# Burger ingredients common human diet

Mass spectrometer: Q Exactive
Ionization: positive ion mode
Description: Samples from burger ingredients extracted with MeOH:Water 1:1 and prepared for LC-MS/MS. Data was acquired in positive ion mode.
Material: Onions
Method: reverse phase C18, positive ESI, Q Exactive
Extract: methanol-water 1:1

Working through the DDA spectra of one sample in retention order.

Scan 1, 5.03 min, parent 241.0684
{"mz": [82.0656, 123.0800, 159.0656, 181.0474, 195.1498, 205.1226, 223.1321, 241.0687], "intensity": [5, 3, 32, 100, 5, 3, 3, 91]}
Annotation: [M+Na]+ of C9H14O6: triacetin, CC(=O)OCC(COC(C)=O)OC(C)=O. Class: Glycerolipids. Estimated probability 0.92.
Peak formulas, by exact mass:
- m/z 241.0687 precursor
- m/z 181.0474 C7H10NaO4+ (C2H4O2 lost)
- m/z 159.0656 C7H11O4+ (C2H3NaO2 lost)
Chance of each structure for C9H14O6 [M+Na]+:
- triacetin, CC(=O)OCC(COC(C)=O)OC(C)=O (0.92)
- not listed (0.08)

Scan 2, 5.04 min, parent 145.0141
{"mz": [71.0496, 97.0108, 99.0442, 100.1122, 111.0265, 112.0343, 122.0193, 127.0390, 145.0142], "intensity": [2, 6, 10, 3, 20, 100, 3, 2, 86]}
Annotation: Ion C6H9S2+, likely [M+H]+ of C6H8S2; structure open. Estimated probability 0.95.
Peak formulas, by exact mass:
- m/z 145.0142 precursor
- m/z 111.0265 C6H7S+ (H2S lost)
- m/z 97.0108 C5H5S+ (CH4S lost)

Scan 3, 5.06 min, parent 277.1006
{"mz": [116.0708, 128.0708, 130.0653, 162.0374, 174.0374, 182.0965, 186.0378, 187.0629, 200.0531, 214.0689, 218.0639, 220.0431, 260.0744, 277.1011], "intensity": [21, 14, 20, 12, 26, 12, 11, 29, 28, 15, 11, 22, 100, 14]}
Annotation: Ion C14H17N2O2S+, likely [M+H]+ of C14H16N2O2S; structure open. Estimated probability 0.94.
Peak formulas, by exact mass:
- m/z 277.1011 precursor
- m/z 260.0744 C14H14NO2S+ (NH3 lost)
- m/z 220.0431 C11H10NO2S+ (C3H7N lost)
- m/z 218.0639 C12H12NOS+ (C2H5NO lost)
- m/z 214.0689 C13H12NS+ (CH5NO2 lost)
- m/z 200.0531 C12H10NS+ (C2H7NO2 lost)
- m/z 187.0629 C11H9NO2+•
- m/z 186.0378 C11H8NS+ (C3H9NO2 lost)
- m/z 182.0965 C13H12N+ (CH5NO2S lost)
- m/z 174.0374 C10H8NS+ (C4H9NO2 lost)
- m/z 162.0374 C9H8NS+ (C5H9NO2 lost)
- m/z 130.0653 C9H8N+ (C5H9NO2S lost)
- m/z 128.0708 C6H10NO2+ (C8H7NS lost)
- m/z 116.0708 C5H10NO2+ (C9H7NS lost)

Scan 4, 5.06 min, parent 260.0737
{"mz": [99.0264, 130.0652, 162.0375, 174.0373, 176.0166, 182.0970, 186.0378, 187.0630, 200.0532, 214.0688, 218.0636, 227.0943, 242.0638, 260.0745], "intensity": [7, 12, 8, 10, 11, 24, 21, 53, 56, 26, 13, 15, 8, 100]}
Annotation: Ion formula C14H14NO2S+; adduct and structure open. Estimated probability 0.97.
Peak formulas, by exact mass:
- m/z 260.0745 precursor
- m/z 242.0638 C14H12NOS+ (H2O lost)
- m/z 227.0943 C14H13NO2+•
- m/z 218.0636 C12H12NOS+ (C2H2O lost)
- m/z 214.0688 C13H12NS+ (CH2O2 lost)
- m/z 200.0532 C12H10NS+ (C2H4O2 lost)
- m/z 187.0630 C11H9NO2+•
- m/z 186.0378 C11H8NS+ (C3H6O2 lost)
- m/z 182.0970 C13H12N+ (CH2O2S lost)
- m/z 176.0166 C9H6NOS+ (C5H8O lost)
- m/z 174.0373 C10H8NS+ (C4H6O2 lost)
- m/z 162.0375 C9H8NS+ (C5H6O2 lost)
- m/z 130.0652 C9H8N+ (C5H6O2S lost)
- m/z 99.0264 C5H7S+ (C9H7NO2 lost)

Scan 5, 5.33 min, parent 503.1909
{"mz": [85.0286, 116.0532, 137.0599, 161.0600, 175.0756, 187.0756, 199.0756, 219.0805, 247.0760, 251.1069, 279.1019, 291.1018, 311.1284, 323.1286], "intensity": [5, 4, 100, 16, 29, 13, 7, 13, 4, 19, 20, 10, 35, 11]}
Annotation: Ion formula C26H31O10+; adduct and structure open. Estimated probability 1.00.
Peak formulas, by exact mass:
- m/z 323.1286 C20H19O4+ (C6H12O6 lost)
- m/z 311.1284 C19H19O4+ (C7H12O6 lost)
- m/z 291.1018 C19H15O3+
- m/z 279.1019 C18H15O3+
- m/z 251.1069 C17H15O2+
- m/z 247.0760 C17H11O2+
- m/z 219.0805 C16H11O+
- m/z 199.0756 C13H11O2+
- m/z 187.0756 C12H11O2+
- m/z 175.0756 C11H11O2+
- m/z 161.0600 C10H9O2+
- m/z 137.0599 C8H9O2+
- m/z 85.0286 C4H5O2+

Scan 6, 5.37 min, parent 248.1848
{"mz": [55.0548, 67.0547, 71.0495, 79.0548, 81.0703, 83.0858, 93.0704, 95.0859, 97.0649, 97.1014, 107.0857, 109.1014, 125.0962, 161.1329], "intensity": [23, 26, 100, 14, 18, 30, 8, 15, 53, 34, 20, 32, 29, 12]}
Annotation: Ion C12H26NO4+, likely [M+NH4]+ of C12H22O4; structure open. Estimated probability 0.89.
Peak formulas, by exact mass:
- m/z 125.0962 C8H13O+ (C4H13NO3 lost)
- m/z 109.1014 C8H13+ (C4H13NO4 lost)
- m/z 107.0857 C8H11+ (C4H15NO4 lost)
- m/z 97.1014 C7H13+ (C5H13NO4 lost)
- m/z 97.0649 C6H9O+ (C6H17NO3 lost)
- m/z 95.0859 C7H11+ (C5H15NO4 lost)
- m/z 93.0704 C7H9+ (C5H17NO4 lost)
- m/z 83.0858 C6H11+ (C6H15NO4 lost)
- m/z 81.0703 C6H9+ (C6H17NO4 lost)
- m/z 79.0548 C6H7+ (C6H19NO4 lost)
- m/z 71.0495 C4H7O+ (C8H19NO3 lost)
- m/z 67.0547 C5H7+ (C7H19NO4 lost)
- m/z 55.0548 C4H7+ (C8H19NO4 lost)

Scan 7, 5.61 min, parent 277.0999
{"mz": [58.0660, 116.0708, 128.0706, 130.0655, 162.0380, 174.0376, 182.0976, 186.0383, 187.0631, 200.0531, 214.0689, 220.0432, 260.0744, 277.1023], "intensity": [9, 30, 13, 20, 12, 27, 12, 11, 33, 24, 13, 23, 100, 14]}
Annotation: Ion C14H17N2O2S+, likely [M+H]+ of C14H16N2O2S; structure open. Estimated probability 0.94.
Peak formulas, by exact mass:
- m/z 277.1023 precursor
- m/z 260.0744 C14H14NO2S+ (NH3 lost)
- m/z 220.0432 C11H10NO2S+ (C3H7N lost)
- m/z 214.0689 C13H12NS+ (CH5NO2 lost)
- m/z 200.0531 C12H10NS+ (C2H7NO2 lost)
- m/z 187.0631 C11H9NO2+•
- m/z 186.0383 C11H8NS+ (C3H9NO2 lost)
- m/z 182.0976 C13H12N+ (CH5NO2S lost)
- m/z 174.0376 C10H8NS+ (C4H9NO2 lost)
- m/z 162.0380 C9H8NS+ (C5H9NO2 lost)
- m/z 130.0655 C9H8N+ (C5H9NO2S lost)
- m/z 128.0706 C6H10NO2+ (C8H7NS lost)
- m/z 116.0708 C5H10NO2+ (C9H7NS lost)
- m/z 58.0660 C3H8N+

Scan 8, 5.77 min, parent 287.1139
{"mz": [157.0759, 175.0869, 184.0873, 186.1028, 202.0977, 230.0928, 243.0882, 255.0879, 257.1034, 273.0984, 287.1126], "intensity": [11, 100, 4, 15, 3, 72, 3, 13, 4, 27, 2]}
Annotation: Ion C14H15N4O3+, likely [M+H]+ of C14H14N4O3; structure open. Estimated probability 0.96.
Peak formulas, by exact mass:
- m/z 287.1126 precursor
- m/z 273.0984 C13H13N4O3+ (CH2 lost)
- m/z 257.1034 C13H13N4O2+ (CH2O lost)
- m/z 255.0879 C13H11N4O2+ (CH4O lost)
- m/z 230.0928 C12H12N3O2+ (C2H3NO lost)
- m/z 186.1028 C11H12N3+ (C3H3NO3 lost)
- m/z 184.0873 C11H10N3+ (C3H5NO3 lost)
- m/z 175.0869 C10H11N2O+ (C4H4N2O2 lost)
- m/z 157.0759 C10H9N2+ (C4H6N2O3 lost)
Chance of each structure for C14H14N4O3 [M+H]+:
- 10-(methoxymethyl)-7,8-dimethylbenzo[g]pteridine-2,4-dione, COCn1c2nc(=O)[nH]c(=O)c-2nc2cc(C)c(C)cc21 (0.32)
- 10-(2-hydroxyethyl)-7,8-dimethylbenzo[g]pteridine-2,4-dione, Cc1cc2nc3c(=O)[nH]c(=O)nc-3n(CCO)c2cc1C (0.08)
- COCn1c(=O)nc(O)c2nc3cc(C)c(C)cc3nc21 (in silico) (0.04)
- Cc1cc2c(cc1C)[n+]([O-])c1c(=O)n(C)c(=O)nc-1n2C (0.03)
- not listed (0.53)

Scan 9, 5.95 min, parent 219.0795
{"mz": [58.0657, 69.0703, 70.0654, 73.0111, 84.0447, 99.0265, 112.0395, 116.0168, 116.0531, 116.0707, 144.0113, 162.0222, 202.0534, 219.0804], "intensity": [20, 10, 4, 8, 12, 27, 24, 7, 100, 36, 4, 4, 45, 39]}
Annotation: Ion formula C8H15N2O3S+; adduct and structure open. Class: Carboxylic acids and derivatives. Estimated probability 1.00.
Peak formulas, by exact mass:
- m/z 219.0804 precursor
- m/z 202.0534 C8H12NO3S+ (NH3 lost)
- m/z 162.0222 C5H8NO3S+ (C3H7N lost)
- m/z 116.0707 C5H10NO2+ (C3H5NOS lost)
- m/z 116.0531 C5H10NS+ (C3H5NO3 lost)
- m/z 116.0168 C4H6NOS+ (C4H9NO2 lost)
- m/z 112.0395 C5H6NO2+ (C3H9NOS lost)
- m/z 99.0265 C5H7S+ (C3H8N2O3 lost)
- m/z 84.0447 C4H6NO+ (C4H9NO2S lost)
- m/z 73.0111 C3H5S+ (C5H10N2O3 lost)
- m/z 70.0654 C4H8N+ (C4H7NO3S lost)
- m/z 69.0703 C5H9+ (C3H6N2O3S lost)
- m/z 58.0657 C3H8N+ (C5H7NO3S lost)

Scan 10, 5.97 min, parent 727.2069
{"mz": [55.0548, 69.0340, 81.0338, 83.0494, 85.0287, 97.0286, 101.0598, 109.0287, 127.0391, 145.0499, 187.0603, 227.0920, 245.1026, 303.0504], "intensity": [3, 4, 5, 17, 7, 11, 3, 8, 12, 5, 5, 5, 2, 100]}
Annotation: Ion formula C32H39O19+; adduct and structure open. Estimated probability 0.92.
Peak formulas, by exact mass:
- m/z 303.0504 C15H11O7+
- m/z 227.0920 C11H15O5+
- m/z 187.0603 C8H11O5+
- m/z 145.0499 C6H9O4+
- m/z 127.0391 C6H7O3+
- m/z 109.0287 C6H5O2+
- m/z 97.0286 C5H5O2+
- m/z 85.0287 C4H5O2+
- m/z 83.0494 C5H7O+
- m/z 81.0338 C5H5O+
- m/z 69.0340 C4H5O+

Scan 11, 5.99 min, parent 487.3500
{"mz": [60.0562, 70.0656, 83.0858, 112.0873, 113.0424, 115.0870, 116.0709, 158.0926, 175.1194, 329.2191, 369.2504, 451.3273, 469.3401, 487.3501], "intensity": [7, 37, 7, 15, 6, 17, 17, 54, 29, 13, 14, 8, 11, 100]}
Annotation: Ion C24H47N4O6+, likely [M+H]+ of C24H46N4O6; structure open. Class: Carboxylic acids and derivatives. Estimated probability 0.97.
Peak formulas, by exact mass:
- m/z 487.3501 precursor
- m/z 469.3401 C24H45N4O5+ (H2O lost)
- m/z 451.3273 C24H43N4O4+ (2 H2O lost)
- m/z 369.2504 C18H33N4O4+ (C6H14O2 lost)
- m/z 329.2191 C15H29N4O4+ (C9H18O2 lost)
- m/z 175.1194 C6H15N4O2+
- m/z 158.0926 C6H12N3O2+
- m/z 116.0709 C5H10NO2+
- m/z 115.0870 C5H11N2O+
- m/z 112.0873 C5H10N3+
- m/z 83.0858 C6H11+
- m/z 70.0656 C4H8N+

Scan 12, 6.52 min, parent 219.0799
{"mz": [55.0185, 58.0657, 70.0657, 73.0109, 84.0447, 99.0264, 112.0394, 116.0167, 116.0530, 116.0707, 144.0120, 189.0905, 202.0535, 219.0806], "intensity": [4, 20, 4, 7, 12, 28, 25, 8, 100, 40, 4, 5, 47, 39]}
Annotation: Ion formula C8H15N2O3S+; adduct and structure open. Estimated probability 1.00.
Peak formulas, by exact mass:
- m/z 219.0806 precursor
- m/z 202.0535 C8H12NO3S+ (NH3 lost)
- m/z 144.0120 C5H6NO2S+ (C3H9NO lost)
- m/z 116.0707 C5H10NO2+ (C3H5NOS lost)
- m/z 116.0530 C5H10NS+ (C3H5NO3 lost)
- m/z 116.0167 C4H6NOS+ (C4H9NO2 lost)
- m/z 112.0394 C5H6NO2+ (C3H9NOS lost)
- m/z 99.0264 C5H7S+ (C3H8N2O3 lost)
- m/z 84.0447 C4H6NO+ (C4H9NO2S lost)
- m/z 73.0109 C3H5S+ (C5H10N2O3 lost)
- m/z 58.0657 C3H8N+ (C5H7NO3S lost)

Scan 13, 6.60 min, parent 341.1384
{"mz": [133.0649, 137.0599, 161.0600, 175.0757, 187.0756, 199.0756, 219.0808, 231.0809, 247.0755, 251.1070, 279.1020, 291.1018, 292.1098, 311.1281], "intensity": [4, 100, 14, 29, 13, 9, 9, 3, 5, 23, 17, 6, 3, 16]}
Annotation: Ion formula C20H21O5+; adduct and structure open. Estimated probability 1.00.
Peak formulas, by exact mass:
- m/z 311.1281 C19H19O4+ (CH2O lost)
- m/z 291.1018 C19H15O3+ (CH6O2 lost)
- m/z 279.1020 C18H15O3+ (C2H6O2 lost)
- m/z 251.1070 C17H15O2+ (C3H6O3 lost)
- m/z 247.0755 C17H11O2+ (C3H10O3 lost)
- m/z 219.0808 C16H11O+ (C4H10O4 lost)
- m/z 199.0756 C13H11O2+ (C7H10O3 lost)
- m/z 187.0756 C12H11O2+ (C8H10O3 lost)
- m/z 175.0757 C11H11O2+ (C9H10O3 lost)
- m/z 161.0600 C10H9O2+ (C10H12O3 lost)
- m/z 137.0599 C8H9O2+

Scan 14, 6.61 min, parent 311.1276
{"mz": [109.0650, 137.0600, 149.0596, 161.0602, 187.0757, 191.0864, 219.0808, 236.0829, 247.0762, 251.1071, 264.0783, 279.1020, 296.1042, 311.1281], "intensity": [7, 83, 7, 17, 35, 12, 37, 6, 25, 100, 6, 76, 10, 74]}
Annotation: Ion formula C19H19O4+; adduct and structure open. Estimated probability 0.99. Co-elutes with 13, which gives this ion as a fragment: possibly formed in the source.
Peak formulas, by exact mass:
- m/z 311.1281 precursor
- m/z 279.1020 C18H15O3+ (CH4O lost)
- m/z 251.1071 C17H15O2+ (C2H4O2 lost)
- m/z 247.0762 C17H11O2+ (C2H8O2 lost)
- m/z 219.0808 C16H11O+ (C3H8O3 lost)
- m/z 191.0864 C15H11+ (C4H8O4 lost)
- m/z 187.0757 C12H11O2+ (C7H8O2 lost)
- m/z 161.0602 C10H9O2+ (C9H10O2 lost)
- m/z 149.0596 C9H9O2+ (C10H10O2 lost)
- m/z 137.0600 C8H9O2+ (C11H10O2 lost)
- m/z 109.0650 C7H9O+

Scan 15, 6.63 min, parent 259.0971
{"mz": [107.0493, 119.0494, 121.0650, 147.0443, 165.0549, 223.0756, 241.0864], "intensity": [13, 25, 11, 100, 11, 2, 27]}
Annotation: Ion formula C15H15O4+; adduct and structure open. Estimated probability 1.00.
Peak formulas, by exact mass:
- m/z 241.0864 C15H13O3+ (H2O lost)
- m/z 165.0549 C9H9O3+ (C6H6O lost)
- m/z 147.0443 C9H7O2+ (C6H8O2 lost)
- m/z 121.0650 C8H9O+ (C7H6O3 lost)
- m/z 119.0494 C8H7O+ (C7H8O3 lost)
- m/z 107.0493 C7H7O+ (C8H8O3 lost)

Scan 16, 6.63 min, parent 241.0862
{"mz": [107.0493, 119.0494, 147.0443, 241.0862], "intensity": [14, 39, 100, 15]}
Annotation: Ion formula C15H13O3+; adduct and structure open. Estimated probability 1.00.
Peak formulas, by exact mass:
- m/z 241.0862 precursor
- m/z 147.0443 C9H7O2+ (C6H6O lost)
- m/z 119.0494 C8H7O+ (C7H6O2 lost)
- m/z 107.0493 C7H7O+ (C8H6O2 lost)

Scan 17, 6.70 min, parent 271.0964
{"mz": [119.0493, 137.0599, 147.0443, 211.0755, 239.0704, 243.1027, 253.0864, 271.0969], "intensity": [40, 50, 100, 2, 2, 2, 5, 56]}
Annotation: Ion formula C16H15O4+; adduct and structure open. Estimated probability 1.00.
Peak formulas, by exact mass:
- m/z 271.0969 precursor
- m/z 253.0864 C16H13O3+ (H2O lost)
- m/z 147.0443 C9H7O2+ (C7H8O2 lost)
- m/z 137.0599 C8H9O2+ (C8H6O2 lost)
- m/z 119.0493 C8H7O+ (C8H8O3 lost)

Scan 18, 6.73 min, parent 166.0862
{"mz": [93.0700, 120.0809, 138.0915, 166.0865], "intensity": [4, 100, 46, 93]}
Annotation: Ion formula C9H12NO2+; adduct and structure open. Estimated probability 0.99.
Peak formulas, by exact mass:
- m/z 166.0865 precursor
- m/z 138.0915 C8H12NO+ (CO lost)
- m/z 120.0809 C8H10N+ (CH2O2 lost)
- m/z 93.0700 C7H9+ (C2H3NO2 lost)

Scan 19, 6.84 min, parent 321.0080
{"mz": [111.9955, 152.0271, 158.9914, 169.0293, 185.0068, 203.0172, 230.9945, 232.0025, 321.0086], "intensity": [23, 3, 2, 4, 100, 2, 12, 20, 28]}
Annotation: Level 4: C9H11Cl2N6OS+.
Peak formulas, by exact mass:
- m/z 321.0086 precursor
- m/z 232.0025 C6H6Cl2N6+•
- m/z 230.9945 C6H5Cl2N6+ (C3H6OS lost)
- m/z 111.9955 C5H3ClN+

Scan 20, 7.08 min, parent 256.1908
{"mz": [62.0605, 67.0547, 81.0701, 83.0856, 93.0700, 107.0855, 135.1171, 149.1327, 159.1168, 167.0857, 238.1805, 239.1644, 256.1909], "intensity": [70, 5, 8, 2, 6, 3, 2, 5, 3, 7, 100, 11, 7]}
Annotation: Ion formula C14H26NO3+; adduct and structure open. Estimated probability 0.99.
Peak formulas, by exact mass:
- m/z 256.1909 precursor
- m/z 239.1644 C14H23O3+ (NH3 lost)
- m/z 238.1805 C14H24NO2+ (H2O lost)
- m/z 149.1327 C11H17+ (C3H9NO3 lost)
- m/z 93.0700 C7H9+ (C7H17NO3 lost)
- m/z 81.0701 C6H9+ (C8H17NO3 lost)
- m/z 67.0547 C5H7+ (C9H19NO3 lost)
- m/z 62.0605 C2H8NO+ (C12H18O2 lost)

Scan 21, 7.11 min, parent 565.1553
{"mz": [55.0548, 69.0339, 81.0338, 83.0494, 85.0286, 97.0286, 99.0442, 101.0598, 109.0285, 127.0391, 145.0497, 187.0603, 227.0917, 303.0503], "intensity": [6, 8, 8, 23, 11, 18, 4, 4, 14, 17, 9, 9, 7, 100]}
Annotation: Ion formula C26H29O14+; adduct and structure open. Estimated probability 1.00.
Peak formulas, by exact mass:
- m/z 303.0503 C15H11O7+
- m/z 227.0917 C11H15O5+
- m/z 187.0603 C8H11O5+
- m/z 145.0497 C6H9O4+
- m/z 127.0391 C6H7O3+
- m/z 109.0285 C6H5O2+
- m/z 101.0598 C5H9O2+
- m/z 97.0286 C5H5O2+
- m/z 85.0286 C4H5O2+
- m/z 83.0494 C5H7O+
- m/z 81.0338 C5H5O+
- m/z 69.0339 C4H5O+
- m/z 55.0548 C4H7+

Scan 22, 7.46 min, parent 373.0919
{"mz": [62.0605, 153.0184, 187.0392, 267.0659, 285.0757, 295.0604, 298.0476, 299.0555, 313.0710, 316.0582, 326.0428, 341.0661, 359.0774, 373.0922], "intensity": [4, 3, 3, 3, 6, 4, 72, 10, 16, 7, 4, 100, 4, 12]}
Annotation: Ion C19H17O8+, likely [M+H]+ of C19H16O8; structure open. Estimated probability 0.82.
Peak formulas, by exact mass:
- m/z 373.0922 precursor
- m/z 341.0661 C18H13O7+ (CH4O lost)
- m/z 313.0710 C17H13O6+ (C2H4O2 lost)
- m/z 299.0555 C16H11O6+ (C3H6O2 lost)
- m/z 298.0476 C16H10O6+•
- m/z 285.0757 C16H13O5+ (C3H4O3 lost)

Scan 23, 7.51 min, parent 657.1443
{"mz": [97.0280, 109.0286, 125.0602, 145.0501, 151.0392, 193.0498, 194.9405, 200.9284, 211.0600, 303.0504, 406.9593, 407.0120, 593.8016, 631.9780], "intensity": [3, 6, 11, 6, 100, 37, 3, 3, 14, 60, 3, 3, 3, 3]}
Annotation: Ion C31H29O16+, likely [M+H]+ of C31H28O16; structure open. Class: Flavonoids. Estimated probability 0.94.
Peak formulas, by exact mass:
- m/z 303.0504 C15H11O7+
- m/z 211.0600 C10H11O5+
- m/z 193.0498 C10H9O4+
- m/z 151.0392 C8H7O3+
- m/z 145.0501 C6H9O4+
- m/z 125.0602 C7H9O2+
- m/z 109.0286 C6H5O2+
Chance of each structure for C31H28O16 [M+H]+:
- COc1cc(C(=O)CC(=O)OCC2OC(Oc3c(-c4ccc(O)c(O)c4)oc4cc(O)cc(O)c4c3=O)C(O)C(O)C2O)ccc1O (in silico) (0.13)
- not listed (0.87)

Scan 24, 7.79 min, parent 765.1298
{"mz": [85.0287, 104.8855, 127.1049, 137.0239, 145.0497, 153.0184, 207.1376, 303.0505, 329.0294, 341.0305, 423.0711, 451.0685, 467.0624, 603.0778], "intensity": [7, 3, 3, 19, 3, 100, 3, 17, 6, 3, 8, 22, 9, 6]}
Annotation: Ion formula C36H29O19+; adduct and structure open. Estimated probability 0.96.
Peak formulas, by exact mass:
- m/z 603.0778 C30H19O14+ (C6H10O5 lost)
- m/z 467.0624 C23H15O11+
- m/z 451.0685 C23H15O10+
- m/z 423.0711 C22H15O9+
- m/z 329.0294 C16H9O8+
- m/z 303.0505 C15H11O7+
- m/z 153.0184 C7H5O4+
- m/z 137.0239 C7H5O3+
- m/z 85.0287 C4H5O2+
Chance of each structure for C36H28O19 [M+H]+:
- O=C1c2c(O)cc(O)cc2OC2(c3ccc(O)c(O)c3)OC12c1c(O)cc(O)c2c(=O)c(OC3OC(CO)C(O)C(O)C3O)c(-c3ccc(O)c(O)c3)oc12 (in silico) (0.12)
- O=C1c2c(O)cc(OC3OC(CO)C(O)C(O)C3O)cc2OC2(c3ccc(O)c(O)c3)OC12c1c(O)cc(O)c2c(=O)c(O)c(-c3ccc(O)c(O)c3)oc12 (in silico) (0.05)
- O=C1c2c(O)cc(O)cc2OC2(c3ccc(O)c(O)c3)OC12c1c(O)cc(O)c2c(=O)c(O)c(-c3ccc(OC4OC(CO)C(O)C(O)C4O)c(O)c3)oc12 (0.04)
- not listed (0.79)

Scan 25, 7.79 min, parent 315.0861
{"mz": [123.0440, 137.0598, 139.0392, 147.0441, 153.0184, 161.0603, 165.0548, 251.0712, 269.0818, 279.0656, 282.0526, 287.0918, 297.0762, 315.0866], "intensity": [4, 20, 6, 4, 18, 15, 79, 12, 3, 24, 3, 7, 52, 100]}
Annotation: Ion formula C17H15O6+; adduct and structure open. Estimated probability 1.00.
Peak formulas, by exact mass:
- m/z 315.0866 precursor
- m/z 297.0762 C17H13O5+ (H2O lost)
- m/z 287.0918 C16H15O5+ (CO lost)
- m/z 279.0656 C17H11O4+ (2 H2O lost)
- m/z 251.0712 C16H11O3+ (CH2O2 + H2O lost)
- m/z 165.0548 C9H9O3+ (C8H6O3 lost)
- m/z 161.0603 C10H9O2+ (C7H6O4 lost)
- m/z 153.0184 C7H5O4+ (C10H10O2 lost)
- m/z 147.0441 C9H7O2+ (C8H8O4 lost)
- m/z 139.0392 C7H7O3+ (C10H8O3 lost)
- m/z 137.0598 C8H9O2+ (C9H6O4 lost)
- m/z 123.0440 C7H7O2+ (C10H8O4 lost)
Chance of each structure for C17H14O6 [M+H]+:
- O=C1C(=Cc2cc(O)c(O)c(O)c2)CCc2cc(O)c(O)cc21 (0.08)
- COc1cc2c(cc1O)C1(COc3cc(O)cc(O)c3C1=O)C2 (0.03)
- not listed (0.89)

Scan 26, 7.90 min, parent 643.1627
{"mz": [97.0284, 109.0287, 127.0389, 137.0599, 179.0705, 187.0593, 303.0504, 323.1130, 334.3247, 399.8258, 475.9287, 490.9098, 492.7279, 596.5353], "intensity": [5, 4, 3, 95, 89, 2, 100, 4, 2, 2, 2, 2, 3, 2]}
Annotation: Ion formula C31H31O15+; adduct and structure open. Estimated probability 0.97.
Peak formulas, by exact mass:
- m/z 303.0504 C15H11O7+
- m/z 179.0705 C10H11O3+
- m/z 137.0599 C8H9O2+
- m/z 97.0284 C5H5O2+

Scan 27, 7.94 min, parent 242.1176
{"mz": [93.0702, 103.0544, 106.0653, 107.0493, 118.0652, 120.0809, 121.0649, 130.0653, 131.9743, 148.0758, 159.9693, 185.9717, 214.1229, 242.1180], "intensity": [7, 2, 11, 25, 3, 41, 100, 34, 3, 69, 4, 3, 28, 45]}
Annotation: Ion C15H16NO2+, likely [M+H]+ of C15H15NO2; structure open. Estimated probability 0.97.
Peak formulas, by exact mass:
- m/z 242.1180 precursor
- m/z 214.1229 C14H16NO+ (CO lost)
- m/z 148.0758 C9H10NO+ (C6H6O lost)
- m/z 130.0653 C9H8N+ (C6H8O2 lost)
- m/z 121.0649 C8H9O+ (C7H7NO lost)
- m/z 120.0809 C8H10N+ (C7H6O2 lost)
- m/z 107.0493 C7H7O+ (C8H9NO lost)
- m/z 106.0653 C7H8N+ (C8H8O2 lost)
- m/z 93.0702 C7H9+ (C8H7NO2 lost)
Chance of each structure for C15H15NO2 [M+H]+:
- O=CNc1ccccc1CCc1ccc(O)cc1 (in silico) (0.14)
- not listed (0.86)

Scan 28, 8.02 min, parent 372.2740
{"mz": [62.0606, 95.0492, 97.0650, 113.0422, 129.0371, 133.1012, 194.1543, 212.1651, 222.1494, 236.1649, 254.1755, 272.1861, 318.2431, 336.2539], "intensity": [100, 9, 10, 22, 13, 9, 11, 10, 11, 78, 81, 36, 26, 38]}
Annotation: Ion C20H38NO5+, likely [M+H]+ of C20H37NO5; structure open. Estimated probability 0.93.
Peak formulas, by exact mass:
- m/z 336.2539 C20H34NO3+ (2 H2O lost)
- m/z 318.2431 C20H32NO2+ (3 H2O lost)
- m/z 272.1861 C14H26NO4+ (C6H12O lost)
- m/z 254.1755 C14H24NO3+ (C6H14O2 lost)
- m/z 212.1651 C12H22NO2+ (C8H16O3 lost)
- m/z 194.1543 C12H20NO+ (C8H18O4 lost)
- m/z 133.1012 C10H13+
- m/z 97.0650 C6H9O+
- m/z 95.0492 C6H7O+
- m/z 62.0606 C2H8NO+

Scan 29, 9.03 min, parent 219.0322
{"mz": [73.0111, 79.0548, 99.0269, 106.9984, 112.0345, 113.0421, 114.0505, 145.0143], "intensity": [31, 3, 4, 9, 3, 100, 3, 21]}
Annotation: Ion formula C9H15S3+; adduct and structure open. Estimated probability 0.98.
Peak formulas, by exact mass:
- m/z 145.0143 C6H9S2+ (C3H6S lost)
- m/z 113.0421 C6H9S+ (C3H6S2 lost)
- m/z 106.9984 C3H7S2+ (C6H8S lost)
- m/z 73.0111 C3H5S+ (C6H10S2 lost)
Chance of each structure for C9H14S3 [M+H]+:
- 2-[(prop-2-enyldisulfanyl)methyl]-3,4-dihydro-2H-thiopyran, C=CCSSCC1CCC=CS1 (0.11)
- 3-[(prop-2-enyldisulfanyl)methyl]-3,4-dihydro-2H-thiopyran, C=CCSSCC1CC=CSC1 (0.04)
- not listed (0.85)

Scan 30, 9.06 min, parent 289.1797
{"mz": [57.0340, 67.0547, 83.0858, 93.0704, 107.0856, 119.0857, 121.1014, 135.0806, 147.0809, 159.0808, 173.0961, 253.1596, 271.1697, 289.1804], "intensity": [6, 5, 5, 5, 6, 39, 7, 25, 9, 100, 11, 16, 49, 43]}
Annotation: Ion formula C18H25O3+; adduct and structure open. Estimated probability 1.00.
Peak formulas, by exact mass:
- m/z 289.1804 precursor
- m/z 271.1697 C18H23O2+ (H2O lost)
- m/z 253.1596 C18H21O+ (2 H2O lost)
- m/z 173.0961 C12H13O+ (C6H12O2 lost)
- m/z 159.0808 C11H11O+ (C7H14O2 lost)
- m/z 147.0809 C10H11O+ (C8H14O2 lost)
- m/z 135.0806 C9H11O+ (C9H14O2 lost)
- m/z 121.1014 C9H13+ (C9H12O3 lost)
- m/z 119.0857 C9H11+ (C9H14O3 lost)
- m/z 107.0856 C8H11+ (C10H14O3 lost)
- m/z 93.0704 C7H9+ (C11H16O3 lost)
- m/z 83.0858 C6H11+
- m/z 67.0547 C5H7+
- m/z 57.0340 C3H5O+

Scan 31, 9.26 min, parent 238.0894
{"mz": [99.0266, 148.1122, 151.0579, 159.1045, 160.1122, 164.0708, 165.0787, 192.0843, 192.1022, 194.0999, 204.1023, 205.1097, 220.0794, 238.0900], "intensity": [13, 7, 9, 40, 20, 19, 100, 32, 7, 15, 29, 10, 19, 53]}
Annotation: Ion formula C12H16NO2S+; adduct and structure open. Estimated probability 0.91.
Peak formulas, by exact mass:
- m/z 238.0900 precursor
- m/z 220.0794 C12H14NOS+ (H2O lost)
- m/z 205.1097 C12H15NO2+•
- m/z 204.1023 C12H14NO2+ (H2S lost)
- m/z 194.0999 C11H16NS+ (CO2 lost)
- m/z 192.1022 C11H14NO2+ (CH2S lost)
- m/z 192.0843 C11H14NS+ (CH2O2 lost)
- m/z 165.0787 C9H11NO2+•
- m/z 164.0708 C9H10NO2+ (C3H6S lost)
- m/z 160.1122 C11H14N+ (CH2O2S lost)
- m/z 159.1045 C11H13N+•
- m/z 151.0579 C9H11S+ (C3H5NO2 lost)
- m/z 148.1122 C10H14N+ (C2H2O2S lost)
- m/z 99.0266 C5H7S+ (C7H9NO2 lost)

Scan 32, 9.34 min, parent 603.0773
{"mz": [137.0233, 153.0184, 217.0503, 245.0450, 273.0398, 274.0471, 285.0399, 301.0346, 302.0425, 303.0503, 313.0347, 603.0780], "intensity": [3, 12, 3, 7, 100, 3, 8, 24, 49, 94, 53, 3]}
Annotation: Ion formula C30H19O14+; adduct and structure open. Estimated probability 0.99.
Peak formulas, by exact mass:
- m/z 603.0780 precursor
- m/z 313.0347 C16H9O7+
- m/z 303.0503 C15H11O7+
- m/z 302.0425 C15H10O7+•
- m/z 301.0346 C15H9O7+
- m/z 285.0399 C15H9O6+
- m/z 273.0398 C14H9O6+
- m/z 245.0450 C13H9O5+
- m/z 153.0184 C7H5O4+

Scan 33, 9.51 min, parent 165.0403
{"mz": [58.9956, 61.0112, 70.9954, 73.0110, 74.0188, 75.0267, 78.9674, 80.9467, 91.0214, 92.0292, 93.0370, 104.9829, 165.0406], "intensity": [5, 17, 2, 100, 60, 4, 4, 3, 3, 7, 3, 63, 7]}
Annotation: Ion C6H13OS2+, likely [M+H]+ of C6H12OS2; structure open. Class: Sulfenyl compounds. Estimated probability 0.96.
Peak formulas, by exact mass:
- m/z 165.0406 precursor
- m/z 104.9829 C3H5S2+ (C3H8O lost)
- m/z 78.9674 CH3S2+ (C5H10O lost)
- m/z 73.0110 C3H5S+ (C3H8OS lost)
- m/z 61.0112 C2H5S+ (C4H8OS lost)
- m/z 58.9956 C2H3S+ (C4H10OS lost)
Chance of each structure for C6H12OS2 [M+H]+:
- Allicin + 2H, CC=CS[S+]([O-])CCC (0.18)
- C=CCS(=S)OCCC (0.09)
- not listed (0.73)
